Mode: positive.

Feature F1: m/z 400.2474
201.1635/1.00 [C15H21+ (loss of C9H13NO4)] 196.0965/0.42 [C10H14NO3+] 400.2496/0.37 [precursor] 145.1010/0.34 [C11H13+] 81.0698/0.27 [C6H9+] 105.0698/0.26 [C8H9+] 107.0854/0.21 [C8H11+] 177.0879/0.21 95.0854/0.21 [C7H11+] 382.2374/0.19 [C24H32NO3+ (loss of H2O)] 178.0860/0.18 [C10H12NO2+] 84.0443/0.18 [C4H6NO+] 159.1166/0.16 [C12H15+] 109.1010/0.16 [C8H13+] 105.0004/0.14 93.0697/0.13 [C7H9+] 188.0551/0.12 67.0542/0.11 119.0855/0.11 [C9H11+] 79.0542/0.11 [C6H7+] 131.0854/0.11 [C10H11+] 83.0854/0.10
ID: [M+H]+ of C24H33NO4. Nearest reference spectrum Altersetin, C1(=O)C(=C(O)C2(C)C(C=CC=CC)C=CC3CC(C)CCC32)C(O)=NC1C(C)O; the fit is partial, so an isomer is as likely. Alternative with the same formula: CC=CC=CC1C=CC2CC(C)CCC2C1(C)C(=O)c1c(O)[nH]c(C(C)O)c1O. Compound class: Pyrrolines. Retention time: 5.7 min.

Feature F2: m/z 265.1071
168.0778/1.00 [C9H12O3+•] 265.1064/0.90 [precursor] 203.1063/0.50 [C13H15O2+ (loss of CH2O3)] 139.0388/0.46 [C7H7O3+ (loss of C7H10O2)] 123.0438/0.23 [C7H7O2+ (loss of C7H10O3)] 247.0960/0.15 [C14H15O4+ (loss of H2O)] 83.0490/0.12 [C5H7O+ (loss of C9H10O4)] 167.0701/0.10 [C9H11O3+ (loss of C5H6O2)] 139.0751/0.08 [C8H11O2+ (loss of C6H6O3)] 225.1118/0.07 81.0697/0.06 [C6H9+ (loss of C8H8O5)] 135.0441/0.05 [C8H7O2+ (loss of C6H10O3)] 191.1065/0.05 [C12H15O2+ (loss of C2H2O3)] 223.0961/0.05 [C12H15O4+ (loss of C2H2O)] 165.0905/0.05 [C10H13O2+ (loss of C4H4O3)] 219.1010/0.05 [C13H15O3+ (loss of CH2O2)] 95.0853/0.04 [C7H11+ (loss of C7H6O5)] 97.0282/0.04 [C5H5O2+ (loss of C9H12O3)] 109.1008/0.04 169.0814/0.04 107.0853/0.04 159.0800/0.03
ID: Ion formula C14H17O5+; adduct and structure open. (p = 1.00). Retention time: 5.9 min.

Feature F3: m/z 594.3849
194.1173/1.00 [C11H16NO2+] 439.2904/0.81 [C22H39N4O5+ (loss of C8H13NO2)] 467.2852/0.60 [C23H39N4O6+ (loss of C7H13NO)] 114.0548/0.50 [C5H8NO2+] 594.3846/0.43 [precursor] 100.1119/0.36 [C6H14N+] 143.0813/0.34 [C6H11N2O2+] 58.0653/0.34 [C3H8N+] 326.2067/0.33 [C16H28N3O4+] 257.1492/0.30 [C12H21N2O4+] 354.2012/0.18 [C17H28N3O5+] 86.0599/0.16 [C4H8NO+] 70.0651/0.14 [C4H8N+] 241.1542/0.13 [C12H21N2O3+] 269.1490/0.11 [C13H21N2O4+] 213.1592/0.10 [C11H21N2O2+] 161.0917/0.09 [C6H13N2O3+] 440.2938/0.09 566.3896/0.07 [C29H52N5O6+ (loss of CO)] 166.1223/0.07 [C10H16NO+] 212.1277/0.07 [C11H18NO3+] 468.2885/0.06
ID: C30H52N5O7+; most likely C30H51N5O7 as [M+H]+. No structure assigned. Likely class: Peptidomimetics. (p = 1.00). Retention time: 5.7 min.

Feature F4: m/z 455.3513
253.1947/1.00 [C19H25+] 377.2829/0.32 [C27H37O+ (loss of C3H10O2)] 109.1010/0.20 [C8H13+] 121.1010/0.18 [C9H13+] 95.0854/0.16 [C7H11+] 455.3509/0.16 [precursor] 159.1164/0.15 [C12H15+] 147.1166/0.15 [C11H15+] 107.0854/0.15 [C8H11+] 171.1164/0.14 [C13H15+] 133.1010/0.14 [C10H13+] 145.1008/0.14 [C11H13+] 127.1116/0.13 [C8H15O+] 254.1975/0.13 157.1009/0.13 [C12H13+] 395.2937/0.12 [C27H39O2+ (loss of C3H8O)] 81.0697/0.12 [C6H9+] 123.1166/0.12 [C9H15+] 97.0646/0.11 [C6H9O+] 173.1323/0.11 [C13H17+] 119.0853/0.10 [C9H11+] 131.0855/0.10 [C10H11+]
ID: Ion formula C30H47O3+; adduct and structure open. (p = 0.98). Retention time: 5.6 min.

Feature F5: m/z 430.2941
214.1070/1.00 [C10H16NO4+] 412.2840/0.78 [C26H38NO3+ (loss of H2O)] 170.1172/0.31 [C9H16NO2+ from *c1c(O)c(C(C)CC)n(C)c1O] 182.1173/0.28 [C10H16NO2+] 413.2883/0.16 394.2738/0.16 [C26H36NO2+ (loss of 2 H2O)] 430.2962/0.13 [precursor] 161.1322/0.12 [C12H17+] 340.2261/0.11 [C22H30NO2+ (loss of C4H10O2)] 358.2365/0.11 [C22H32NO3+ from *C1C=CC2CC(C)CC(C)C2C1C(=O)c1c(O)c(C(C)CC)n(C)c1O] 271.2050/0.10 133.0646/0.09 269.1894/0.09 213.1635/0.08 [C16H21+] 316.2265/0.07 [C20H30NO2+ (loss of C6H10O2)] 196.0963/0.07 [C10H14NO3+ from *C(=O)c1c(O)c(C(C)CC)n(C)c1O] 253.1945/0.07 411.2870/0.07 163.1480/0.07 [C12H19+] 196.1332/0.07 [C11H18NO2+] 119.0853/0.07 [C9H11+] 215.1108/0.06
ID: [M+H]+ of C26H39NO4; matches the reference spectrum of CCC(C)c1c(O)c(C(=O)C2C3C(C)CC(C)CC3C=CC2C2(C)OC2C)c(O)n1C. Retention time: 5.7 min.

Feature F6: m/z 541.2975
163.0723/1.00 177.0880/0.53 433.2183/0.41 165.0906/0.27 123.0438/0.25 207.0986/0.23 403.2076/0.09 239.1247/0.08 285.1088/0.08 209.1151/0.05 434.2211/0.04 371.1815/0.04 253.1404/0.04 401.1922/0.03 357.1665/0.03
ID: Not annotated. Retention time: 5.6 min.

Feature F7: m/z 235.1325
235.1324/1.00 [precursor] 159.1165/0.35 [C12H15+ (loss of C2H4O3)] 175.1114/0.33 [C12H15O+ (loss of C2H4O2)] 189.1271/0.27 [C13H17O+ (loss of CH2O2)] 203.1063/0.26 [C13H15O2+ (loss of CH4O)] 157.1009/0.25 [C12H13+ (loss of C2H6O3)] 185.0958/0.22 [C13H13O+ (loss of CH6O2)] 191.1427/0.18 [C13H19O+ (loss of CO2)] 147.1166/0.17 [C11H15+ (loss of C3H4O3)] 193.1220/0.15 [C12H17O2+ (loss of C2H2O)] 119.0854/0.13 [C9H11+ (loss of C5H8O3)] 161.0958/0.12 [C11H13O+ (loss of C3H6O2)] 176.1192/0.12 [C12H16O+•] 207.1376/0.11 [C13H19O2+ (loss of CO)] 105.0697/0.10 [C8H9+ (loss of C6H10O3)] 142.0774/0.10 [C11H10+•] 131.0853/0.10 [C10H11+ (loss of C4H8O3)] 144.0931/0.09 [C11H12+•] 217.0858/0.09 139.0388/0.09 [C7H7O3+ (loss of C7H12)] 133.1010/0.09 [C10H13+ (loss of C4H6O3)] 147.0802/0.08 [C10H11O+ (loss of C4H8O2)]
ID: Ion formula C14H19O3+; adduct and structure open. Likely class: Pyrans. (p = 1.00). Retention time: 5.7 min.

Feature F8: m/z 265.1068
168.0777/1.00 [C9H12O3+•] 265.1064/0.90 [precursor] 203.1063/0.48 [C13H15O2+ (loss of CH2O3)] 139.0387/0.47 [C7H7O3+ (loss of C7H10O2)] 123.0438/0.26 [C7H7O2+ (loss of C7H10O3)] 247.0960/0.17 [C14H15O4+ (loss of H2O)] 83.0490/0.12 [C5H7O+ (loss of C9H10O4)] 225.1116/0.10 167.0700/0.07 [C9H11O3+ (loss of C5H6O2)] 139.0749/0.07 [C8H11O2+ (loss of C6H6O3)] 165.0906/0.07 [C10H13O2+ (loss of C4H4O3)] 223.0957/0.05 [C12H15O4+ (loss of C2H2O)] 219.1001/0.05 97.0283/0.05 [C5H5O2+ (loss of C9H12O3)] 95.0854/0.05 [C7H11+ (loss of C7H6O5)] 191.1061/0.05 [C12H15O2+ (loss of C2H2O3)] 169.0814/0.05 135.0440/0.05 [C8H7O2+ (loss of C6H10O3)] 109.1010/0.05 [C8H13+ (loss of C6H4O5)] 220.1691/0.04 107.0854/0.04 81.0698/0.04
ID: Ion formula C14H17O5+; adduct and structure open. (p = 1.00). Retention time: 5.6 min.

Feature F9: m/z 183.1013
183.1013/1.00 [precursor] 123.0438/0.12 [C7H7O2+ (loss of C3H8O)] 111.0439/0.11 [C6H7O2+ (loss of C4H8O)] 165.0907/0.10 [C10H13O2+ (loss of H2O)] 55.0544/0.04 [C4H7+ (loss of C6H8O3)] 95.0490/0.03 [C6H7O+ (loss of C4H8O2)] 123.0802/0.03 [C8H11O+ (loss of C2H4O2)] 119.0854/0.03 [C9H11+ (loss of CH2O2 + H2O)] 93.0698/0.02 [C7H9+ (loss of C3H6O3)] 95.0853/0.02 [C7H11+ (loss of C3H4O3)] 67.0542/0.02 [C5H7+ (loss of C5H8O3)] 137.0959/0.02 [C9H13O+ (loss of CH2O2)] 83.0490/0.02 [C5H7O+ (loss of C5H8O2)] 147.0803/0.02 [C10H11O+ (loss of 2 H2O)] 125.0595/0.02 [C7H9O2+ (loss of C3H6O)] 93.0334/0.02 [C6H5O+ (loss of C4H10O2)] 109.1010/0.01 [C8H13+ (loss of C2H2O3)] 73.0647/0.01 [C4H9O+ (loss of C6H6O2)] 97.0647/0.01 [C6H9O+ (loss of C4H6O2)] 81.0698/0.01 [C6H9+ (loss of C4H6O3)] 91.0541/0.01 [C7H7+ (loss of C3H8O3)] 79.0542/0.01 [C6H7+ (loss of C4H8O3)]
ID: Ion formula C10H15O3+; adduct and structure open. (p = 1.00). Retention time: 5.7 min.

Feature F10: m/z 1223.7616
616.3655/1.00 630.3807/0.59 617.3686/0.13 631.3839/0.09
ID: Unassigned. Retention time: 5.7 min.

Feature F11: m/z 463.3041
303.1949/1.00 [C19H27O3+ (loss of C8H16O3)] 285.1844/0.98 [C19H25O2+ (loss of C8H18O4)] 445.2937/0.45 [C27H41O5+ (loss of H2O)] 463.3035/0.22 [precursor] 119.0855/0.22 [C9H11+] 275.2000/0.20 [C18H27O2+ (loss of C9H16O4)] 85.0646/0.19 [C5H9O+] 113.0595/0.18 [C6H9O2+] 267.1735/0.16 239.1792/0.14 [C18H23+] 387.2517/0.14 [C24H35O4+ (loss of C3H8O2)] 286.1878/0.13 177.0885/0.10 304.1981/0.10 171.1164/0.09 [C13H15+] 120.0887/0.09 257.1897/0.08 [C18H25O+] 81.0697/0.08 [C6H9+] 107.0853/0.07 [C8H11+] 95.0854/0.07 [C7H11+] 185.1318/0.07 [C14H17+] 95.0489/0.07 [C6H7O+]
ID: C27H43O6+; most likely C27H42O6 as [M+H]+. No structure assigned. Likely class: Steroids and steroid derivatives. (p = 0.95). Retention time: 5.8 min.

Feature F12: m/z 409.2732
409.2712/1.00 [precursor] 267.1739/0.54 [C19H23O+ (loss of C8H14O2)] 95.0490/0.39 [C6H7O+] 285.1841/0.25 [C19H25O2+ (loss of C8H12O)] 85.0646/0.22 [C5H9O+] 67.0542/0.18 [C5H7+] 391.2602/0.14 297.2202/0.12 [C21H29O+ (loss of C6H8O2)] 265.1585/0.12 [C19H21O+ (loss of C8H16O2)] 113.0595/0.12 [C6H9O2+] 249.1632/0.10 [C19H21+ (loss of C8H16O3)] 143.0852/0.10 [C11H11+] 173.0959/0.10 [C12H13O+] 81.0698/0.09 [C6H9+] 147.1166/0.08 [C11H15+] 268.1772/0.08 175.1115/0.08 [C12H15O+] 133.1010/0.08 [C10H13+] 209.1320/0.08 [C16H17+] 95.0853/0.07 [C7H11+] 295.2050/0.07 [C21H27O+ (loss of C6H10O2)] 121.1011/0.06 [C9H13+]
ID: Ion formula probably C27H37O3+. (p = 0.55). Retention time: 5.7 min.

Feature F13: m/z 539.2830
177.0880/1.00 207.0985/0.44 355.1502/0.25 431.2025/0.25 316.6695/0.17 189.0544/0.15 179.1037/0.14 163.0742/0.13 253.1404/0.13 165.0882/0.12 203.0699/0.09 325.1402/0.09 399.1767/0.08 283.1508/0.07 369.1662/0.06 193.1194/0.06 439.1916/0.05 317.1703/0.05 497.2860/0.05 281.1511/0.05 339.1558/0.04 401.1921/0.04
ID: Unknown. Retention time: 5.6 min.

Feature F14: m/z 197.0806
197.0805/1.00 [precursor] 137.0595/0.68 [C8H9O2+ (loss of C2H4O2)] 109.0646/0.27 [C7H9O+ (loss of C3H4O3)] 81.0698/0.24 [C6H9+ (loss of C4H4O4)] 133.0646/0.08 [C9H9O+ (loss of CH2O2 + H2O)] 151.0751/0.08 [C9H11O2+ (loss of CH2O2)] 153.0907/0.05 105.0697/0.05 179.0700/0.03 [C10H11O3+ (loss of H2O)] 123.0803/0.03 [C8H11O+ (loss of C2H2O3)] 138.0628/0.03 95.0854/0.03 125.0231/0.02 161.0593/0.02 [C10H9O2+ (loss of 2 H2O)] 181.0857/0.02 123.0438/0.02 142.0497/0.02
ID: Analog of Terrein (CCCC1CC(=O)C(=O)C1=O); mass difference +42.0106, +C2H2O. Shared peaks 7, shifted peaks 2. Formula C10H12O4, [M+H]+. Most simply an acetyl group added, position undetermined. Treat the relationship as a lead only. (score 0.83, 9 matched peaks). Retention time: 5.8 min.

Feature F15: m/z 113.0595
113.0595/1.00 [precursor] 69.0335/0.62 [C4H5O+ (loss of C2H4O)] 96.0807/0.09 70.0651/0.05 79.0542/0.04 67.0543/0.03 [C5H7+ (loss of CH2O2)] 69.0698/0.03 [C5H9+ (loss of CO2)] 68.0495/0.03 70.0288/0.03 95.0490/0.03 [C6H7O+ (loss of H2O)] 71.0491/0.03 [C4H7O+ (loss of C2H2O)] 96.0081/0.02 70.0369/0.02
ID: Ion formula C6H9O2+; adduct and structure open. (p = 1.00). Retention time: 5.7 min.
Possible structures for C6H10O3 [M+H-H2O]+ (probability): 39% (Hydroxyethyl)methacrylate, C=C(C)C(=O)OCCO; 61% other

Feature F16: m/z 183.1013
183.1013/1.00 [precursor] 123.0438/0.12 [C7H7O2+ (loss of C3H8O)] 111.0439/0.11 [C6H7O2+ (loss of C4H8O)] 165.0907/0.10 [C10H13O2+ (loss of H2O)] 55.0544/0.03 [C4H7+ (loss of C6H8O3)] 95.0490/0.03 [C6H7O+ (loss of C4H8O2)] 123.0802/0.03 [C8H11O+ (loss of C2H4O2)] 93.0697/0.03 [C7H9+ (loss of C3H6O3)] 119.0854/0.02 [C9H11+ (loss of CH2O2 + H2O)] 95.0854/0.02 [C7H11+ (loss of C3H4O3)] 67.0542/0.02 [C5H7+ (loss of C5H8O3)] 137.0958/0.02 [C9H13O+ (loss of CH2O2)] 83.0490/0.02 [C5H7O+ (loss of C5H8O2)] 125.0595/0.02 [C7H9O2+ (loss of C3H6O)] 147.0802/0.02 [C10H11O+ (loss of 2 H2O)] 93.0333/0.02 [C6H5O+ (loss of C4H10O2)] 109.1010/0.02 [C8H13+ (loss of C2H2O3)] 97.0646/0.01 [C6H9O+ (loss of C4H6O2)] 73.0647/0.01 [C4H9O+ (loss of C6H6O2)] 91.0540/0.01 [C7H7+ (loss of C3H8O3)] 81.0698/0.01 [C6H9+ (loss of C4H6O3)] 81.0334/0.01 [C5H5O+ (loss of C5H10O2)]
ID: Ion formula C10H15O3+; adduct and structure open. (p = 1.00). Retention time: 5.5 min.

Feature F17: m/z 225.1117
183.1013/1.00 [C10H15O3+ (loss of C2H2O)] 123.0438/0.92 [C7H7O2+ (loss of C5H10O2)] 165.0907/0.20 [C10H13O2+ (loss of C2H4O2)] 184.1059/0.19 137.0959/0.11 [C9H13O+ (loss of C3H4O3)] 147.0801/0.10 [C10H11O+ (loss of C2H6O3)] 225.1115/0.10 [precursor] 119.0854/0.08 [C9H11+ (loss of C3H6O4)] 95.0490/0.07 [C6H7O+ (loss of C6H10O3)] 123.0800/0.06 [C8H11O+ (loss of C4H6O3)] 111.0439/0.05 [C6H7O2+ (loss of C6H10O2)] 67.0542/0.05 [C5H7+ (loss of C7H10O4)] 97.0283/0.05 [C5H5O2+ (loss of C7H12O2)] 109.1010/0.05 [C8H13+ (loss of C4H4O4)] 124.0471/0.04 93.0697/0.04 [C7H9+ (loss of C5H8O4)] 81.0698/0.04 95.0854/0.03
ID: C12H17O4+; most likely C12H16O4 as [M+H]+. No structure assigned. (p = 0.98). Retention time: 5.6 min.

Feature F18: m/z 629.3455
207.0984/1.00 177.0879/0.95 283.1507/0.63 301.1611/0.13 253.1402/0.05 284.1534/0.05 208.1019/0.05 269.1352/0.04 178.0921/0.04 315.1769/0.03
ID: No annotation. Retention time: 5.5 min.

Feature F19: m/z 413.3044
253.1946/1.00 [C19H25+ (loss of C8H16O3)] 395.2935/0.21 [C27H39O2+ (loss of H2O)] 413.3042/0.16 [precursor] 254.1980/0.13 271.2052/0.07 [C19H27O+ (loss of C8H14O2)] 147.1166/0.07 [C11H15+] 159.1165/0.06 [C12H15+] 214.1068/0.06 337.2520/0.05 [C24H33O+ (loss of C3H8O2)] 157.1009/0.05 [C12H13+] 171.1165/0.05 [C13H15+] 396.2967/0.05 121.1010/0.04 [C9H13+] 182.1173/0.04 145.1009/0.04 213.1637/0.03 85.0647/0.03 133.1010/0.03 109.1011/0.03 197.1323/0.03 95.0853/0.03 113.0594/0.03
ID: Ion formula C27H41O3+; adduct and structure open. Likely class: Steroids and steroid derivatives. (p = 0.99). Retention time: 5.6 min.

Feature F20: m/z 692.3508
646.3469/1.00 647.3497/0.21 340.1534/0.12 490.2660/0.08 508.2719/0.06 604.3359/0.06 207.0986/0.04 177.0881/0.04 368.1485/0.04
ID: Unknown. Retention time: 5.8 min.

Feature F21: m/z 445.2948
285.1844/1.00 [C19H25O2+ (loss of C8H16O3)] 267.1740/0.66 [C19H23O+ (loss of C8H18O4)] 427.2825/0.62 [C27H39O4+ (loss of H2O)] 445.2924/0.46 [precursor] 283.1691/0.31 [C19H23O2+ (loss of C8H18O3)] 409.2722/0.31 [C27H37O3+ (loss of 2 H2O)] 177.0882/0.23 161.1323/0.22 [C12H17+] 85.0647/0.20 [C5H9O+] 369.2415/0.19 [C24H33O3+ (loss of C3H8O2)] 113.0595/0.18 [C6H9O2+] 428.2847/0.17 69.0699/0.15 [C5H9+] 119.0854/0.12 [C9H11+] 286.1882/0.10 303.1958/0.10 [C19H27O3+ (loss of C8H14O2)] 95.0853/0.10 [C7H11+] 173.0958/0.10 [C12H13O+] 147.1167/0.10 [C11H15+] 313.2156/0.09 [C21H29O2+ (loss of C6H12O3)] 207.0990/0.09 107.0853/0.09 [C8H11+]
ID: Ion formula C27H41O5+; adduct and structure open. Likely class: Steroids and steroid derivatives. (p = 1.00). Retention time: 5.8 min.

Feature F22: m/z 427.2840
267.1739/1.00 [C19H23O+ (loss of C8H16O3)] 427.2832/0.48 [precursor] 285.1844/0.42 [C19H25O2+ (loss of C8H14O2)] 283.1690/0.38 [C19H23O2+ (loss of C8H16O2)] 409.2717/0.28 [C27H37O3+ (loss of H2O)] 85.0647/0.17 [C5H9O+] 195.1012/0.14 [C11H15O3+] 268.1773/0.14 113.0595/0.11 [C6H9O2+] 173.0959/0.10 [C12H13O+] 213.1634/0.10 [C16H21+] 133.1010/0.10 [C10H13+] 69.0699/0.09 [C5H9+] 107.0854/0.08 [C8H11+] 391.2611/0.08 [C27H35O2+ (loss of 2 H2O)] 81.0698/0.07 [C6H9+] 147.1165/0.07 [C11H15+] 369.2407/0.07 [C24H33O3+ (loss of C3H6O)] 145.1009/0.07 [C11H13+] 95.0490/0.06 [C6H7O+] 313.2150/0.06 [C21H29O2+ (loss of C6H10O2)] 249.1635/0.06 [C19H21+ (loss of C8H18O4)]
ID: Ion formula C27H39O4+; adduct and structure open. (p = 1.00). Retention time: 5.7 min.

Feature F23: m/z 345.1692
163.0750/1.00 [C10H11O2+ (loss of C10H14O3)] 123.0438/0.72 [C7H7O2+] 135.0802/0.61 [C9H11O+] 107.0853/0.28 [C8H11+] 165.0906/0.15 [C10H13O2+ (loss of C10H12O3)] 345.1676/0.13 [precursor] 177.0888/0.11 95.0490/0.10 [C6H7O+] 147.1166/0.10 [C11H15+ (loss of C9H10O5)] 121.0646/0.09 [C8H9O+] 167.1063/0.09 [C10H15O2+ (loss of C10H10O3)] 327.1948/0.09 93.0697/0.08 [C7H9+] 145.1008/0.06 [C11H13+] 117.0696/0.06 [C9H9+] 164.0787/0.06 159.1165/0.05 [C12H15+ (loss of C8H10O5)] 109.1011/0.05 [C8H13+] 105.0697/0.05 [C8H9+] 141.0544/0.05 [C7H9O3+] 121.1010/0.05 [C9H13+] 137.0596/0.05 [C8H9O2+]
ID: Ion formula C20H25O5+; adduct and structure open. (p = 0.99). Retention time: 5.7 min.

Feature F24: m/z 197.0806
197.0805/1.00 [precursor] 137.0595/0.67 [C8H9O2+ (loss of C2H4O2)] 109.0646/0.25 [C7H9O+ (loss of C3H4O3)] 81.0697/0.22 [C6H9+ (loss of C4H4O4)] 151.0751/0.08 [C9H11O2+ (loss of CH2O2)] 133.0646/0.07 [C9H9O+ (loss of CH2O2 + H2O)] 153.0907/0.06 105.0698/0.04 179.0699/0.03 [C10H11O3+ (loss of H2O)] 125.0231/0.03 138.0629/0.03 123.0802/0.03 [C8H11O+ (loss of C2H2O3)] 95.0854/0.03 181.0857/0.03 161.0594/0.03 [C10H9O2+ (loss of 2 H2O)] 142.0496/0.02 139.0387/0.02
ID: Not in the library, but it fragments like Terrein (CCCC1CC(=O)C(=O)C1=O) offset by +42.0106 = +C2H2O. (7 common, 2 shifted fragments) Likely C10H12O4, observed as [M+H]+. Most simply an acetyl group added, position undetermined. The link is tentative. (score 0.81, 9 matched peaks). Retention time: 5.6 min.

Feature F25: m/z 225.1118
183.1013/1.00 [C10H15O3+ (loss of C2H2O)] 123.0438/0.98 [C7H7O2+ (loss of C5H10O2)] 165.0908/0.23 [C10H13O2+ (loss of C2H4O2)] 184.1061/0.18 137.0959/0.13 [C9H13O+ (loss of C3H4O3)] 147.0802/0.13 [C10H11O+ (loss of C2H6O3)] 225.1116/0.12 [precursor] 119.0854/0.10 [C9H11+ (loss of C3H6O4)] 95.0490/0.08 [C6H7O+ (loss of C6H10O3)] 123.0800/0.07 [C8H11O+ (loss of C4H6O3)] 67.0542/0.06 [C5H7+ (loss of C7H10O4)] 97.0283/0.05 [C5H5O2+ (loss of C7H12O2)] 111.0439/0.05 [C6H7O2+ (loss of C6H10O2)] 93.0698/0.05 [C7H9+ (loss of C5H8O4)] 109.1010/0.05 [C8H13+ (loss of C4H4O4)] 81.0698/0.04 [C6H9+ (loss of C6H8O4)] 124.0472/0.04 95.0854/0.04
ID: C12H17O4+; most likely C12H16O4 as [M+H]+. No structure assigned. (p = 0.98). Retention time: 5.8 min.

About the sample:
Source: Alternaria
Mass spectrometer: Q Exactive
Preparation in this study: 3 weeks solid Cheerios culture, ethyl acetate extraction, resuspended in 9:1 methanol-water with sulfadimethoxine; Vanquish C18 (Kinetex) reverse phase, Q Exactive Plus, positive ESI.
Time: 3 weeks
Material: fungal culture extract
Extract: ethyl acetate
Method: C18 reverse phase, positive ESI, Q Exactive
Project: Chemical and Genetic Fungal Diversity
